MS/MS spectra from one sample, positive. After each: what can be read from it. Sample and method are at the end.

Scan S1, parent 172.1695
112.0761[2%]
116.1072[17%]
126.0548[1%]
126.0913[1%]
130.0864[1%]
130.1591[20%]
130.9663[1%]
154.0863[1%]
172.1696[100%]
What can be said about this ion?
Ion C10H22NO+, likely [M+H]+ of C10H21NO; structure open. Retention time: 8.3 min.
Possible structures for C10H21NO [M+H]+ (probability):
- N,N-Dibutylacetamide, CCCCN(CCCC)C(C)=O (0.17)
- not listed (0.83)
Annotated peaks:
- 116.1072 = C6H14NO+ (C4H8 lost)
- 130.1591 = C8H20N+ (C2H2O lost)
- 172.1696 = precursor

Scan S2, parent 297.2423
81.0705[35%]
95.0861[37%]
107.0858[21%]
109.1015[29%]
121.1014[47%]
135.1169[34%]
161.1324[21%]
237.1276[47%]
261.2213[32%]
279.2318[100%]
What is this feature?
Ion formula C18H33O3+; adduct and structure open. Retention time: 10.3 min.
Annotated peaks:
- 81.0705 = C6H9+
- 95.0861 = C7H11+
- 107.0858 = C8H11+ (C10H22O3 lost)
- 109.1015 = C8H13+ (C10H20O3 lost)
- 121.1014 = C9H13+ (C9H20O3 lost)
- 135.1169 = C10H15+ (C8H18O3 lost)
- 161.1324 = C12H17+ (C6H16O3 lost)
- 261.2213 = C18H29O+ (2 H2O lost)
- 279.2318 = C18H31O2+ (H2O lost)

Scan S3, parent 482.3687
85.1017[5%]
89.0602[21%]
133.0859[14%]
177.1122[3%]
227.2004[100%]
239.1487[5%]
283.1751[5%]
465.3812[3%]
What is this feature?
Ion C24H52NO8+, likely [M+NH4]+ of C24H48O8; structure open. Retention time: 10.8 min.
Possible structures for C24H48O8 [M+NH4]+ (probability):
- CCCCCCCCCCCC(=O)OCCOCCOCCOCCOCCOCCO (0.47)
- not listed (0.53)
Annotated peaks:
- 85.1017 = C6H13+
- 89.0602 = C4H9O2+
- 133.0859 = C6H13O3+
- 227.2004 = C14H27O2+
- 239.1487 = C10H23O6+
- 283.1751 = C12H27O7+ (C12H25NO lost)

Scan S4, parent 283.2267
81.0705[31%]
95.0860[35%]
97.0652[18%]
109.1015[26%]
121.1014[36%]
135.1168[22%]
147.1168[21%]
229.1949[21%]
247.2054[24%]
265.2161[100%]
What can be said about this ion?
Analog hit: FA 18:2;O | [M+H]+ | delta -14.0157 | -CH2. So [M+H]+ of C17H30O3. Treat the relationship as a lead only. Retention time: 10.2 min.
Annotated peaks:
- 81.0705 = C6H9+
- 95.0860 = C7H11+ (C10H20O3 lost)
- 97.0652 = C6H9O+ (C11H22O2 lost)
- 109.1015 = C8H13+ (C9H18O3 lost)
- 121.1014 = C9H13+ (C8H18O3 lost)
- 135.1168 = C10H15+ (C7H16O3 lost)
- 147.1168 = C11H15+ (C6H16O3 lost)
- 229.1949 = C17H25+ (3 H2O lost)
- 265.2161 = C17H29O2+ (H2O lost)

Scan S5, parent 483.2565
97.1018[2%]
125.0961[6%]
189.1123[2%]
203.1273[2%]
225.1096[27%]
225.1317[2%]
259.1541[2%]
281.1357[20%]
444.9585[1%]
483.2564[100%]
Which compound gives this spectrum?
Ion C23H40NaO9+, likely [M+Na]+ of C23H40O9; structure open. Retention time: 10.0 min.
Annotated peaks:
- 97.1018 = C7H13+
- 125.0961 = C8H13O+
- 189.1123 = C9H17O4+
- 225.1096 = C10H18NaO4+
- 259.1541 = C13H23O5+
- 483.2564 = precursor

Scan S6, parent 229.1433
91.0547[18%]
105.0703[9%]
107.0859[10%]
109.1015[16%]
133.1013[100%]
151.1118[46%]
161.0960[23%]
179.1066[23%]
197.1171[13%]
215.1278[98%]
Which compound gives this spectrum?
Ion C12H21O4+, likely [M+H]+ of C12H20O4; structure open. Retention time: 7.8 min.
Annotated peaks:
- 91.0547 = C7H7+ (C5H14O4 lost)
- 105.0703 = C8H9+ (C4H12O4 lost)
- 107.0859 = C8H11+ (C4H10O4 lost)
- 109.1015 = C8H13+ (C4H8O4 lost)
- 133.1013 = C10H13+ (C2H8O4 lost)
- 151.1118 = C10H15O+ (C2H6O3 lost)
- 161.0960 = C11H13O+ (CH8O3 lost)
- 179.1066 = C11H15O2+ (CH6O2 lost)
- 197.1171 = C11H17O3+ (CH4O lost)
- 215.1278 = C11H19O4+ (CH2 lost)

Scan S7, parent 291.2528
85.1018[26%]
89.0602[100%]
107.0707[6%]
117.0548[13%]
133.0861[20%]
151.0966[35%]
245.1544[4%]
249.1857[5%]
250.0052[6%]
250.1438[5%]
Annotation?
Ion C16H35O4+, likely [M+H]+ of C16H34O4; structure open. Retention time: 10.3 min.
Possible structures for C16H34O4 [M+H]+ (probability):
- 2-[2-(2-decoxyethoxy)ethoxy]ethanol, CCCCCCCCCCOCCOCCOCCO (0.30)
- 2-[2-[2-(8-methylnonoxy)ethoxy]ethoxy]ethanol, CC(C)CCCCCCCOCCOCCOCCO (0.16)
- 2-[2-[2-(7-methylnonoxy)ethoxy]ethoxy]ethanol, CCC(C)CCCCCCOCCOCCOCCO (0.06)
- 2-[2-[2-(3-methylnonoxy)ethoxy]ethoxy]ethanol, CCCCCCC(C)CCOCCOCCOCCO (0.06)
- not listed (0.42)
Annotated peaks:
- 85.1018 = C6H13+
- 107.0707 = C4H11O3+ (C12H24O lost)
- 117.0548 = C5H9O3+ (C11H26O lost)
- 151.0966 = C6H15O4+ (C10H20 lost)

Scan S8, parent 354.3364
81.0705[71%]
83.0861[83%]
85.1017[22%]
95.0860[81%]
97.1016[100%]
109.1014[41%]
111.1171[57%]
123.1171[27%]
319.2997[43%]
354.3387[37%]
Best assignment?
Ion formula C22H44NO2+; adduct and structure open. Retention time: 11.1 min.
Annotated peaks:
- 81.0705 = C6H9+
- 83.0861 = C6H11+
- 85.1017 = C6H13+
- 95.0860 = C7H11+
- 97.1016 = C7H13+
- 109.1014 = C8H13+
- 111.1171 = C8H15+
- 123.1171 = C9H15+
- 319.2997 = C22H39O+ (H2O + NH3 lost)
- 354.3387 = precursor

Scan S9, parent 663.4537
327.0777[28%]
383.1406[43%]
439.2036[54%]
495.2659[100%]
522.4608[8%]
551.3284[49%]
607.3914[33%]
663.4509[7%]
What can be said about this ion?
Not annotated. Retention time: 10.9 min.

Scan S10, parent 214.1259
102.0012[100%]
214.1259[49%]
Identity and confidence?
Octhilinone, CCCCCCCCn1sccc1=O; C11H19NOS, [M+H]+. No standard was run. Retention time: 9.4 min.
Possible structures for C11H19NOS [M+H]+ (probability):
- Octhilinone, CCCCCCCCn1sccc1=O (0.93)
- 2-octoxy-1,3-thiazole, CCCCCCCCOc1nccs1 (0.03)
- not listed (0.04)
Annotated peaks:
- 102.0012 = C3H4NOS+ (C8H16 lost)
- 214.1259 = precursor

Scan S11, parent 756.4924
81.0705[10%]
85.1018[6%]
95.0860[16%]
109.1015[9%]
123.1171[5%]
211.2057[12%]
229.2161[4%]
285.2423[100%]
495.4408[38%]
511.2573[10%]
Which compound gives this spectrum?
[M+NH4]+ of SQDG 14:0_14:0, C37H70O12S (rule-based lipid annotation). The spectrum gives chain length, not branching or attachment site. Retention time: 10.9 min.
Annotated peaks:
- 81.0705 = C6H9+
- 85.1018 = C6H13+
- 95.0860 = C7H11+
- 109.1015 = C8H13+
- 123.1171 = C9H15+
- 211.2057 = C14H27O+
- 285.2423 = C17H33O3+
- 511.2573 = C23H43O10S+

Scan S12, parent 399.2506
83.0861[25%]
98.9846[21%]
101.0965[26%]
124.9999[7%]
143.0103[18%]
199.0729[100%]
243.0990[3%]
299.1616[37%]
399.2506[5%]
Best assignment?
Ion formula C18H40O7P+; adduct and structure open. Retention time: 10.4 min.
Annotated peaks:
- 83.0861 = C6H11+
- 98.9846 = H4O4P+
- 101.0965 = C6H13O+
- 124.9999 = C2H6O4P+
- 143.0103 = C2H8O5P+
- 199.0729 = C6H16O5P+
- 399.2506 = precursor

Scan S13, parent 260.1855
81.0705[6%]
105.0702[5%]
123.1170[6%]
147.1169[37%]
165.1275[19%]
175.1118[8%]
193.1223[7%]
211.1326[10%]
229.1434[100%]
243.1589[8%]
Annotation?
Ion C13H26NO4+, likely [M+NH4]+ of C13H22O4; structure open. Retention time: 8.8 min.
Annotated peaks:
- 81.0705 = C6H9+ (C7H17NO4 lost)
- 105.0702 = C8H9+ (C5H17NO4 lost)
- 123.1170 = C9H15+ (C4H11NO4 lost)
- 147.1169 = C11H15+ (C2H11NO4 lost)
- 165.1275 = C11H17O+ (C2H9NO3 lost)
- 175.1118 = C12H15O+ (CH11NO3 lost)
- 193.1223 = C12H17O2+ (CH9NO2 lost)
- 211.1326 = C12H19O3+ (CH7NO lost)
- 229.1434 = C12H21O4+ (CH5N lost)
- 243.1589 = C13H23O4+ (NH3 lost)

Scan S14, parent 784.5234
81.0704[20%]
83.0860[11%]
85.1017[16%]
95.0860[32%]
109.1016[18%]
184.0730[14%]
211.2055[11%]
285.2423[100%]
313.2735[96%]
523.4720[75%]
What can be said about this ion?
Level 3: SQDG 14:0_16:0 | C39H74O12S | [M+NH4]+. Branching and the place of the chain on the backbone are not determined. Retention time: 10.8 min.
Annotated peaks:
- 81.0704 = C6H9+
- 83.0860 = C6H11+
- 85.1017 = C6H13+
- 95.0860 = C7H11+
- 109.1016 = C8H13+
- 211.2055 = C14H27O+

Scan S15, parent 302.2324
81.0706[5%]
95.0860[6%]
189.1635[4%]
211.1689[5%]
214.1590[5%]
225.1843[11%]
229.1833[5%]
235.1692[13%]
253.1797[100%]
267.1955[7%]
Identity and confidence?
Ion C16H32NO4+, likely [M+NH4]+ of C16H28O4; structure open. Retention time: 9.5 min.
Annotated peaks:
- 81.0706 = C6H9+
- 95.0860 = C7H11+
- 189.1635 = C14H21+ (C2H11NO4 lost)
- 211.1689 = C13H23O2+ (C3H9NO2 lost)
- 214.1590 = C15H20N+ (CH12O4 lost)
- 235.1692 = C15H23O2+ (CH9NO2 lost)
- 253.1797 = C15H25O3+ (CH7NO lost)
- 267.1955 = C16H27O3+ (H2O + NH3 lost)

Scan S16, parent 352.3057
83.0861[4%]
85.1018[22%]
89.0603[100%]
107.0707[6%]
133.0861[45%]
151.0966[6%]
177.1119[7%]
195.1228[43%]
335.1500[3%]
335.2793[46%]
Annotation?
Ion C18H42NO5+, likely [M+NH4]+ of C18H38O5; structure open. Retention time: 10.3 min.
Possible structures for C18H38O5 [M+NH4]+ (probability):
- 2-[2-[2-(2-decoxyethoxy)ethoxy]ethoxy]ethanol, CCCCCCCCCCOCCOCCOCCOCCO (0.37)
- 2-[2-[2-[2-(8-methylnonoxy)ethoxy]ethoxy]ethoxy]ethanol, CC(C)CCCCCCCOCCOCCOCCOCCO (0.05)
- not listed (0.58)
Annotated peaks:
- 83.0861 = C6H11+
- 85.1018 = C6H13+
- 107.0707 = C4H11O3+
- 151.0966 = C6H15O4+
- 195.1228 = C8H19O5+ (C10H23N lost)
- 335.2793 = C18H39O5+ (NH3 lost)

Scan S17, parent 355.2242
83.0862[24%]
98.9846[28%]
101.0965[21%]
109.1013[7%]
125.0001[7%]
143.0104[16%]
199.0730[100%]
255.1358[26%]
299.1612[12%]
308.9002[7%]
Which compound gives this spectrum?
Ion C16H36O6P+, likely [M+H]+ of C16H35O6P; structure open. Retention time: 10.3 min.
Possible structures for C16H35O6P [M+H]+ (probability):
- CCCCOCCOP(=O)(OCCCC)OCCOCCCC (in silico) (0.22)
- not listed (0.78)
Annotated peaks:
- 83.0862 = C6H11+
- 98.9846 = H4O4P+
- 101.0965 = C6H13O+
- 109.1013 = C8H13+
- 125.0001 = C2H6O4P+
- 143.0104 = C2H8O5P+
- 199.0730 = C6H16O5P+ (C10H20O lost)
- 255.1358 = C10H24O5P+ (C6H12O lost)

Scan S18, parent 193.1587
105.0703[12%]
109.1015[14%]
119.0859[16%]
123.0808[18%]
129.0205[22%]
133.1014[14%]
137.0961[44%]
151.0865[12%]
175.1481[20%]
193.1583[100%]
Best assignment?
Ion formula C13H21O+; adduct and structure open. Retention time: 9.7 min.
Annotated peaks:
- 105.0703 = C8H9+ (C5H12O lost)
- 109.1015 = C8H13+ (C5H8O lost)
- 119.0859 = C9H11+ (C4H10O lost)
- 123.0808 = C8H11O+ (C5H10 lost)
- 133.1014 = C10H13+ (C3H8O lost)
- 137.0961 = C9H13O+ (C4H8 lost)
- 175.1481 = C13H19+ (H2O lost)
- 193.1583 = precursor

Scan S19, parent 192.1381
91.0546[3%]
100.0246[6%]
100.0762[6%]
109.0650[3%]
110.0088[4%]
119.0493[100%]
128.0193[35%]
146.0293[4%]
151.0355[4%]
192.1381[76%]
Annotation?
Ion formula C12H18NO+; adduct and structure open. Class: Benzene and substituted derivatives. Retention time: 7.7 min.
Annotated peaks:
- 100.0762 = C5H10NO+ (C7H8 lost)
- 119.0493 = C8H7O+ (C4H11N lost)
- 192.1381 = precursor

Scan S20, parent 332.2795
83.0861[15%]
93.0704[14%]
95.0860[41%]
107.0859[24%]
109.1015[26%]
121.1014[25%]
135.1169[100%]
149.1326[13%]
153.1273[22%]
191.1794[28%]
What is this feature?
Ion C18H38NO4+, likely [M+NH4]+ of C18H34O4; structure open. Retention time: 9.6 min.
Possible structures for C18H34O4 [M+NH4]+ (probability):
- CC(C)CC(C)(C#CC(C)(CC(C)C)OCCO)OCCO (0.29)
- not listed (0.71)
Annotated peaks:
- 83.0861 = C6H11+
- 93.0704 = C7H9+
- 95.0860 = C7H11+
- 107.0859 = C8H11+
- 109.1015 = C8H13+
- 121.1014 = C9H13+
- 135.1169 = C10H15+ (C8H23NO4 lost)
- 149.1326 = C11H17+ (C7H21NO4 lost)
- 153.1273 = C10H17O+ (C8H21NO3 lost)

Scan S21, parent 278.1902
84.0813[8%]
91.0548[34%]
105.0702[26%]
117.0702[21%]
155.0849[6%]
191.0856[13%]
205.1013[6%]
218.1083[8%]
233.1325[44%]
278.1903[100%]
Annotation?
Ion formula C20H24N+; adduct and structure open. Retention time: 7.5 min.
Annotated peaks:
- 84.0813 = C5H10N+ (C15H14 lost)
- 91.0548 = C7H7+ (C13H17N lost)
- 105.0702 = C8H9+ (C12H15N lost)
- 117.0702 = C9H9+ (C11H15N lost)
- 191.0856 = C15H11+ (C5H13N lost)
- 205.1013 = C16H13+ (C4H11N lost)
- 233.1325 = C18H17+ (C2H7N lost)
- 278.1903 = precursor

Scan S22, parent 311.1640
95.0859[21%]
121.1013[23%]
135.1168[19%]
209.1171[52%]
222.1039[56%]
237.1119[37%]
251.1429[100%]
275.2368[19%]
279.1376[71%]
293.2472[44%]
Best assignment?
Ion formula C20H23O3+; adduct and structure open. Retention time: 10.5 min.
Annotated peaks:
- 95.0859 = C7H11+
- 121.1013 = C9H13+ (C11H10O3 lost)
- 135.1168 = C10H15+ (C10H8O3 lost)
- 209.1171 = C12H17O3+ (C8H6 lost)
- 222.1039 = C16H14O+•
- 251.1429 = C18H19O+ (C2H4O2 lost)

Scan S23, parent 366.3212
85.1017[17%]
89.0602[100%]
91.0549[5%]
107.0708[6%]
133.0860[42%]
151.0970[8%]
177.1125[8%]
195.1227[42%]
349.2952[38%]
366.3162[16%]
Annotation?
Ion C19H44NO5+, likely [M+NH4]+ of C19H40O5; structure open. Retention time: 10.6 min.
Possible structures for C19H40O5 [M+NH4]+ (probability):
- 2-[2-[2-(2-undecoxyethoxy)ethoxy]ethoxy]ethanol, CCCCCCCCCCCOCCOCCOCCOCCO (0.49)
- not listed (0.51)
Annotated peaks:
- 85.1017 = C6H13+
- 91.0549 = C7H7+
- 107.0708 = C4H11O3+
- 151.0970 = C6H15O4+
- 195.1227 = C8H19O5+ (C11H25N lost)
- 349.2952 = C19H41O5+ (NH3 lost)

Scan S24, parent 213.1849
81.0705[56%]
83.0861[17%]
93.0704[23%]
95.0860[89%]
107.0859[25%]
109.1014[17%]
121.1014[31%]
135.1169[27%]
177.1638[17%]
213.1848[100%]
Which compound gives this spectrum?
Ion C13H25O2+, likely [M+H]+ of C13H24O2; structure open. Retention time: 9.4 min.
Annotated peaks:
- 81.0705 = C6H9+ (C7H16O2 lost)
- 83.0861 = C6H11+ (C7H14O2 lost)
- 93.0704 = C7H9+ (C6H16O2 lost)
- 95.0860 = C7H11+ (C6H14O2 lost)
- 107.0859 = C8H11+ (C5H14O2 lost)
- 109.1014 = C8H13+ (C5H12O2 lost)
- 135.1169 = C10H15+ (C3H10O2 lost)
- 177.1638 = C13H21+ (2 H2O lost)
- 213.1848 = precursor

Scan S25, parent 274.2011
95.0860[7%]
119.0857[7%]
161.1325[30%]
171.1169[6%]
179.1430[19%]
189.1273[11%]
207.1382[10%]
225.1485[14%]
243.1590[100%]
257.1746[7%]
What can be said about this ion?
Ion C14H28NO4+, likely [M+NH4]+ of C14H24O4; structure open. Retention time: 9.5 min.
Annotated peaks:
- 95.0860 = C7H11+ (C7H17NO4 lost)
- 119.0857 = C9H11+ (C5H17NO4 lost)
- 161.1325 = C12H17+ (C2H11NO4 lost)
- 171.1169 = C13H15+ (CH13NO4 lost)
- 179.1430 = C12H19O+ (C2H9NO3 lost)
- 189.1273 = C13H17O+ (CH11NO3 lost)
- 207.1382 = C13H19O2+ (CH9NO2 lost)
- 225.1485 = C13H21O3+ (CH7NO lost)
- 243.1590 = C13H23O4+ (CH5N lost)
- 257.1746 = C14H25O4+ (NH3 lost)

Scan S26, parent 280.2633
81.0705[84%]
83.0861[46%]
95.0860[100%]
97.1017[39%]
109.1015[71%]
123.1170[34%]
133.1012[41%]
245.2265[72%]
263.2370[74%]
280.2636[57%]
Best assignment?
Ion formula C18H34NO+; adduct and structure open. Retention time: 10.9 min.
Annotated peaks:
- 81.0705 = C6H9+ (C12H25NO lost)
- 83.0861 = C6H11+ (C12H23NO lost)
- 95.0860 = C7H11+ (C11H23NO lost)
- 97.1017 = C7H13+ (C11H21NO lost)
- 109.1015 = C8H13+ (C10H21NO lost)
- 123.1170 = C9H15+ (C9H19NO lost)
- 133.1012 = C10H13+ (C8H21NO lost)
- 245.2265 = C18H29+ (H2O + NH3 lost)
- 263.2370 = C18H31O+ (NH3 lost)
- 280.2636 = precursor

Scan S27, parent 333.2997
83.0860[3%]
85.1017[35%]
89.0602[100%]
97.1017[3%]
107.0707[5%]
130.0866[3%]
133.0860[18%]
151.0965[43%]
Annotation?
Ion formula C19H41O4+; adduct and structure open. Class: Organooxygen compounds. Retention time: 11.0 min.
Annotated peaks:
- 85.1017 = C6H13+
- 107.0707 = C4H11O3+
- 151.0965 = C6H15O4+ (C13H26 lost)

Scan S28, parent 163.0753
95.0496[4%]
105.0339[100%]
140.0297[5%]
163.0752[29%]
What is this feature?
Ion formula C10H11O2+; adduct and structure open. Retention time: 7.5 min.
Annotated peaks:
- 95.0496 = C6H7O+ (C4H4O lost)
- 105.0339 = C7H5O+ (C3H6O lost)
- 163.0752 = precursor

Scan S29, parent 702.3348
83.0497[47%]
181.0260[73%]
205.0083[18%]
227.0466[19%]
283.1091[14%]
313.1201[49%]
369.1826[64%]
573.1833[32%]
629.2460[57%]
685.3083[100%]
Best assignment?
Precursor ion composition C41H47F3N3O2S+; no structure assigned. Retention time: 11.1 min.
Annotated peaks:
- 83.0497 = C5H7O+
- 181.0260 = C10H4F3+
- 573.1833 = C33H28F3N2O2S+ (C8H19N lost)
- 629.2460 = C37H36F3N2O2S+ (C4H11N lost)
- 685.3083 = C41H44F3N2O2S+ (NH3 lost)

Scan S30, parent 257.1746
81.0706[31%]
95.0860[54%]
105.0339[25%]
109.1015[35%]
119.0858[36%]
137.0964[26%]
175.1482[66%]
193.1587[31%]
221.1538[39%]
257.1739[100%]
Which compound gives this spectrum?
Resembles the [M+H]+ spectrum of Dodecanedioic acid (O=C(O)CCCCCCCCCCC(=O)O, m/z 231.1591); the precursor differs by +C2H2. So [M+H]+ of C14H24O4. Most simply C2H2 more (two carbons and a double bond), position undetermined. Treat the relationship as a lead only. Retention time: 9.9 min.
Annotated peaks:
- 81.0706 = C6H9+ (C8H16O4 lost)
- 95.0860 = C7H11+ (C7H14O4 lost)
- 109.1015 = C8H13+ (C6H12O4 lost)
- 119.0858 = C9H11+ (C5H14O4 lost)
- 137.0964 = C9H13O+ (C5H12O3 lost)
- 175.1482 = C13H19+ (CH6O4 lost)
- 193.1587 = C13H21O+ (CH2O2 + H2O lost)
- 221.1538 = C14H21O2+ (2 H2O lost)
- 257.1739 = precursor

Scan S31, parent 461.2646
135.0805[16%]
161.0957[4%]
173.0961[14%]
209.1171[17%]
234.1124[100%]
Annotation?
Ion C25H37N2O6+, likely [M+NH4]+ of C25H33NO6; structure open. Retention time: 9.4 min.
Possible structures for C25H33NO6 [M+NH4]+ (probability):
- CC(C)OCC(O)COc1ccc(C(C)(C)c2ccc(OCC3CNC(=O)O3)cc2)cc1 (in silico) (0.20)
- not listed (0.80)
Annotated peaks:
- 135.0805 = C9H11O+
- 173.0961 = C12H13O+
- 209.1171 = C12H17O3+
- 234.1124 = C13H16NO3+

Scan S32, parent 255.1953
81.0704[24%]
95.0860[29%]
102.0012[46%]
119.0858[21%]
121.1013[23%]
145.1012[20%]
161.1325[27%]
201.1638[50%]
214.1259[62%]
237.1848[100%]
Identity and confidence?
Ion formula C15H27O3+; adduct and structure open. Retention time: 9.6 min.
Annotated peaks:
- 81.0704 = C6H9+ (C9H18O3 lost)
- 95.0860 = C7H11+ (C8H16O3 lost)
- 119.0858 = C9H11+ (C6H16O3 lost)
- 121.1013 = C9H13+ (C6H14O3 lost)
- 161.1325 = C12H17+ (C3H10O3 lost)
- 201.1638 = C15H21+ (3 H2O lost)
- 237.1848 = C15H25O2+ (H2O lost)

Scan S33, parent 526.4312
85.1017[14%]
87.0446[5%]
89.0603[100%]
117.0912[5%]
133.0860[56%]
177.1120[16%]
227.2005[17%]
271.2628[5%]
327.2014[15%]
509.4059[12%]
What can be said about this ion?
Ion C27H60NO8+, likely [M+NH4]+ of C27H56O8; structure open. Class: Organooxygen compounds. Retention time: 11.0 min.
Possible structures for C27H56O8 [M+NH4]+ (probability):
- CCCCCCCCCCCCCOCCOCCOCCOCCOCCOCCOCCO (0.45)
- CC(C)CCCCCCCCCCOCCOCCOCCOCCOCCOCCOCCO (0.06)
- not listed (0.49)
Annotated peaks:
- 85.1017 = C6H13+
- 87.0446 = C4H7O2+
- 117.0912 = C6H13O2+
- 227.2005 = C14H27O2+
- 327.2014 = C14H31O8+ (C13H29N lost)
- 509.4059 = C27H57O8+ (NH3 lost)

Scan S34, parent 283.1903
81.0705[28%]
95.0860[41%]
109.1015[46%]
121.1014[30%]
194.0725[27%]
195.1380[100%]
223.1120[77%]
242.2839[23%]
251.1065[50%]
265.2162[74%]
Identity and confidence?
Ion formula C16H27O4+; adduct and structure open. Retention time: 10.1 min.
Annotated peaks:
- 81.0705 = C6H9+
- 95.0860 = C7H11+ (C9H16O4 lost)
- 109.1015 = C8H13+ (C8H14O4 lost)
- 121.1014 = C9H13+ (C7H14O4 lost)
- 195.1380 = C12H19O2+ (C4H8O2 lost)

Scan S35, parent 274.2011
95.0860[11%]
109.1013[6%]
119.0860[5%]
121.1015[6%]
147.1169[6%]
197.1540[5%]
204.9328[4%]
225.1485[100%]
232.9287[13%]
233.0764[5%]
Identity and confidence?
Ion C14H28NO4+, likely [M+NH4]+ of C14H24O4; structure open. Retention time: 7.9 min.
Annotated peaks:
- 95.0860 = C7H11+ (C7H17NO4 lost)
- 109.1013 = C8H13+ (C6H15NO4 lost)
- 119.0860 = C9H11+ (C5H17NO4 lost)
- 121.1015 = C9H13+ (C5H15NO4 lost)
- 147.1169 = C11H15+ (C3H13NO4 lost)
- 197.1540 = C12H21O2+ (C2H7NO2 lost)
- 225.1485 = C13H21O3+ (CH7NO lost)

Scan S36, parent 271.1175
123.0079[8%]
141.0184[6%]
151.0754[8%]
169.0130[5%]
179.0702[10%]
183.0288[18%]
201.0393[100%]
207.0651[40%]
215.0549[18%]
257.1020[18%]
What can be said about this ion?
Ion C13H19O6+, likely [M+H]+ of C13H18O6; structure open. Retention time: 7.0 min.
Annotated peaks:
- 141.0184 = C6H5O4+ (C7H14O2 lost)
- 151.0754 = C9H11O2+ (C4H8O4 lost)
- 169.0130 = C7H5O5+ (C6H14O lost)
- 179.0702 = C10H11O3+ (C3H8O3 lost)
- 183.0288 = C8H7O5+ (C5H12O lost)
- 201.0393 = C8H9O6+ (C5H10 lost)
- 207.0651 = C11H11O4+ (C2H8O2 lost)
- 215.0549 = C9H11O6+ (C4H8 lost)
- 257.1020 = C12H17O6+ (CH2 lost)

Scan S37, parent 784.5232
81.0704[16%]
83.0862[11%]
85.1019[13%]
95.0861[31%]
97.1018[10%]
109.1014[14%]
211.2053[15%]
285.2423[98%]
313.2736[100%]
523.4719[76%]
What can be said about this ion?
Fragments are those of a sulfoquinovosyldiacylglycerol. Mass fits SQDG 14:0_16:0, C39H74O12S, as [M+NH4]+. The spectrum gives chain length, not branching or attachment site. Retention time: 9.7 min.
Annotated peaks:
- 81.0704 = C6H9+
- 83.0862 = C6H11+
- 85.1019 = C6H13+
- 95.0861 = C7H11+
- 97.1018 = C7H13+
- 109.1014 = C8H13+
- 285.2423 = C17H33O3+

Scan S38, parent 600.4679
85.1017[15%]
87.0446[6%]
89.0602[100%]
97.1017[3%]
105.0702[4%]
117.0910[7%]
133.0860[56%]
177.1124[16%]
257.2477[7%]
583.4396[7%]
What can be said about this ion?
Ion C30H66NO10+, likely [M+NH4]+ of C30H62O10; structure open. Retention time: 10.8 min.
Possible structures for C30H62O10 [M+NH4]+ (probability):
- CCCCCCCCCCOCC(C)OCC(C)OCCOCCOCCOCCOCCOCCOCCO (0.51)
- Polidocanol, CCCCCCCCCCCCOCCOCCOCCOCCOCCOCCOCCOCCOCCO (0.03)
- not listed (0.46)
Annotated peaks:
- 85.1017 = C6H13+
- 87.0446 = C4H7O2+
- 89.0602 = C4H9O2+
- 105.0702 = C8H9+
- 117.0910 = C6H13O2+
- 133.0860 = C6H13O3+
- 177.1124 = C8H17O4+
- 257.2477 = C16H33O2+

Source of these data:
Instrument: Q Exactive
Study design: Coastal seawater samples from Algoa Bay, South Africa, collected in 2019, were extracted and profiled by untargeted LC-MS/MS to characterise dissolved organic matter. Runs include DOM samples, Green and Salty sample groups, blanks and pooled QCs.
Run type: blank
Project: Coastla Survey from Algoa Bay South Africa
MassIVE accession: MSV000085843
